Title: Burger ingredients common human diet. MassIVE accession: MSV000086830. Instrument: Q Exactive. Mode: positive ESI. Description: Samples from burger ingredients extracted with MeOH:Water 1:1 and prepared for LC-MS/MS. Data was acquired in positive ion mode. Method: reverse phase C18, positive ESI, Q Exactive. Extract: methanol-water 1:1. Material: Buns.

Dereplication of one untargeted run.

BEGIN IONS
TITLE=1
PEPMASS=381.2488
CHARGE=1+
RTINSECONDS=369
57.0341 43 C3H5O+
57.0829 4
68.0825 5
70.1045 4
85.0648 4 C5H9O+
87.0444 15 C4H7O2+
89.0599 100 C4H9O2+
101.0595 5 C5H9O2+
129.0908 8 C7H13O2+
133.0862 49 C6H13O3+
143.1070 5 C8H15O2+
175.2127 4
175.9908 4
177.1128 12 C8H17O4+
224.0880 4
END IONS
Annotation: Tentative composition C18H37O8+. Likely class: Organooxygen compounds.

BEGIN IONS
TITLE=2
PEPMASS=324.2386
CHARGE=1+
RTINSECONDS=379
57.0341 100 C3H5O+
59.0497 16 C3H7O+
81.0701 5 C6H9+
87.0444 4
89.0599 19 C4H9O2+
99.0807 15 C6H11O+
101.0963 5 C6H13O+
103.0755 6 C5H11O2+
115.0756 6 C6H11O2+
131.0707 2
133.0862 25 C6H13O3+
151.0967 5 C6H15O4+
157.1226 21 C9H17O2+
191.1287 9 C9H19O4+
209.1392 3
307.2122 16 C15H31O6+ (NH3 lost)
END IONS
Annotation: C15H34NO6+; most likely C15H30O6 as [M+NH4]+. No structure assigned.
Possible structures for C15H30O6 [M+NH4]+ (probability): C=CCOCC(C)OCC(C)OCCOCCOCCO (in silico) (14%); other (86%)

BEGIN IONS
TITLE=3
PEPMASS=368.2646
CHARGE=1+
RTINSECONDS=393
57.0341 100 C3H5O+
59.0497 15 C3H7O+
81.0705 7 C6H9+
85.0652 2
87.0446 4
89.0599 46 C4H9O2+
91.8897 3
97.0647 3
99.0807 16 C6H11O+
101.0965 5 C6H13O+
115.0758 10 C6H11O2+
133.0862 18 C6H13O3+
147.1023 3
157.1224 22 C9H17O2+
177.1126 14 C8H17O4+
191.1296 2
195.1232 14 C8H19O5+
235.1554 7
253.1658 4 C11H25O6+
351.2386 14 C17H35O7+ (NH3 lost)
END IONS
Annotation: C17H38NO7+; most likely C17H34O7 as [M+NH4]+. No structure assigned.
Possible structures for C17H34O7 [M+NH4]+ (probability): C=CCOCC(C)OCC(C)OCCOCCOCCOCCO (in silico) (18%); other (82%)

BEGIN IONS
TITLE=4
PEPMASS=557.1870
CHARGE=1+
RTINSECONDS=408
57.0341 4
81.0338 5 C5H5O+
87.0443 2
89.0599 14 C4H9O2+
129.0700 3
133.0860 5 C6H13O3+
135.0442 100 C8H7O2+
143.0492 3
157.0652 7 C11H9O+
173.0600 74 C11H9O2+
185.0598 20 C12H9O2+
187.0754 14 C12H11O2+
197.0600 2
203.0707 27 C12H11O3+
215.0706 34 C13H11O3+
233.0809 30 C13H13O4+
383.2031 2
END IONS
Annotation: Tentative composition C25H33O14+.

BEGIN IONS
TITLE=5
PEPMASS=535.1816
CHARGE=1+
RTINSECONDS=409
55.0185 3
69.0171 3
81.0338 7 C5H5O+
135.0443 100 C8H7O2+
153.0551 8 C8H9O3+
157.0648 5 C11H9O+
173.0600 62 C11H9O2+
177.0549 5 C10H9O3+
185.0599 19 C12H9O2+
187.0758 12 C12H11O2+
203.0706 23 C12H11O3+
215.0704 16 C13H11O3+
233.0816 10 C13H13O4+
283.1989 4
289.2404 4
470.3283 4
END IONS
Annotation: The ion is C26H31O12+.

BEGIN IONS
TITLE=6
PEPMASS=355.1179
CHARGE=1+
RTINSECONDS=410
135.0444 52 C8H7O2+
139.0391 62 C7H7O3+
153.0549 74 C8H9O3+
157.0653 16 C11H9O+
173.0598 21 C11H9O2+
185.0601 100 C12H9O2+
187.0758 53 C12H11O2+
203.0710 19 C12H11O3+
235.0752 21 C16H11O2+
247.0752 18 C17H11O2+
253.0498 26 C15H9O4+
263.0703 20 C17H11O3+ (C3H8O3 lost)
275.0709 27 C18H11O3+ (C2H8O3 lost)
277.0870 24 C18H13O3+ (C2H6O3 lost)
278.0592 18
284.0677 13 C16H12O5+•
293.0814 67 C18H13O4+ (C2H6O2 lost)
305.0809 58 C19H13O4+ (CH6O2 lost)
307.0963 12 C19H15O4+ (CH4O2 lost)
325.1074 29 C19H17O5+ (CH2O lost)
337.1084 54 C20H17O5+ (H2O lost)
355.1178 16 precursor
END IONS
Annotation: The ion is C20H19O6+.

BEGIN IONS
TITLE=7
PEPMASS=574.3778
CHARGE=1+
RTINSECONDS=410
57.0341 32 C3H5O+
59.0497 24 C3H7O+
68.0266 3
73.0651 5 C4H9O+
85.0649 8 C5H9O+
87.0440 21 C4H7O2+
89.0599 100 C4H9O2+
101.0602 6 C5H9O2+
116.0015 4
117.0914 15 C6H13O2+
129.0912 5 C7H13O2+
133.0861 60 C6H13O3+
143.1066 10 C8H15O2+
175.0969 4 C8H15O4+
177.1122 13 C8H17O4+
239.1502 5 C10H23O6+
310.8826 4
END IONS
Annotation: C26H56NO12+; most likely C26H52O12 as [M+NH4]+. No structure assigned.

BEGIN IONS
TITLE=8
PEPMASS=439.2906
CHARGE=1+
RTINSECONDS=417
57.0341 100 C3H5O+
59.0497 10 C3H7O+
65.0211 2
70.9542 3
73.0652 3
78.0246 2
81.0702 4 C6H9+
87.0444 11 C4H7O2+
89.0599 65 C4H9O2+
99.0807 11 C6H11O+
101.0960 4
115.9042 3
129.0913 3
133.0860 29 C6H13O3+
157.1222 4 C9H17O2+
177.1129 4 C8H17O4+
216.1032 3
283.1752 3
370.8088 3
END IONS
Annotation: The ion is C21H43O9+. This ion alone may not settle the call.

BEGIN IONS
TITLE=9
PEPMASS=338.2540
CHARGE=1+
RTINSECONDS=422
57.0341 100 C3H5O+
59.0497 18 C3H7O+
81.0705 6 C6H9+
87.0445 3
89.0598 18 C4H9O2+
97.0650 3
99.0806 20 C6H11O+
101.0967 6 C6H13O+
107.0703 2
115.0755 16 C6H11O2+
117.0914 4
147.1023 6 C7H15O3+
157.1226 46 C9H17O2+
165.1126 3
205.1447 4
223.1539 2
321.2276 16 C16H33O6+ (NH3 lost)
END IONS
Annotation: C16H36NO6+; most likely C16H32O6 as [M+NH4]+. No structure assigned. Likely class: Organooxygen compounds.
Possible structures for C16H32O6 [M+NH4]+ (probability): C=CCOCC(C)OCC(C)OCC(C)OCCOCCO (in silico) (15%); C=CCOCC(C)OCC(C)OCC(C)OCC(O)COC (in silico) (3%); other (82%)

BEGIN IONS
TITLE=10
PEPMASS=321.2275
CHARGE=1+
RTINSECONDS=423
57.0341 100 C3H5O+
59.0497 18 C3H7O+
81.0702 6 C6H9+
89.0599 13 C4H9O2+
97.0648 2
99.0808 12 C6H11O+
101.0963 3
107.0703 4
115.0755 12 C6H11O2+
147.1018 3
157.1226 17 C9H17O2+
END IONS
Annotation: The ion is C16H33O6+. Co-elutes with 9, which gives this ion as a fragment: possibly formed in the source.

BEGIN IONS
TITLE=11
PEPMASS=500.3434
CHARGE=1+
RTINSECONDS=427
57.0341 100 C3H5O+
59.0497 15 C3H7O+
81.0702 6 C6H9+
85.0653 4
87.0442 17 C4H7O2+
89.0599 78 C4H9O2+
99.0807 16 C6H11O+
101.0963 5 C6H13O+
115.0757 6 C6H11O2+
117.0913 3
131.0705 5 C6H11O3+
133.0860 51 C6H13O3+
157.1226 16 C9H17O2+
177.1124 14 C8H17O4+
221.1391 2
327.2025 15 C14H31O8+
367.2346 2
END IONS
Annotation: C23H50NO10+; most likely C23H46O10 as [M+NH4]+. No structure assigned.

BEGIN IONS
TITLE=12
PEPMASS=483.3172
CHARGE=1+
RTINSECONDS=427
57.0341 100 C3H5O+
59.0497 11 C3H7O+
87.0445 11 C4H7O2+
89.0598 92 C4H9O2+
99.0805 10 C6H11O+
133.0860 46 C6H13O3+
157.1228 11 C9H17O2+
177.1124 11 C8H17O4+
210.9409 5
281.0180 5
END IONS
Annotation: The ion is C23H47O10+. This ion alone may not settle the call.
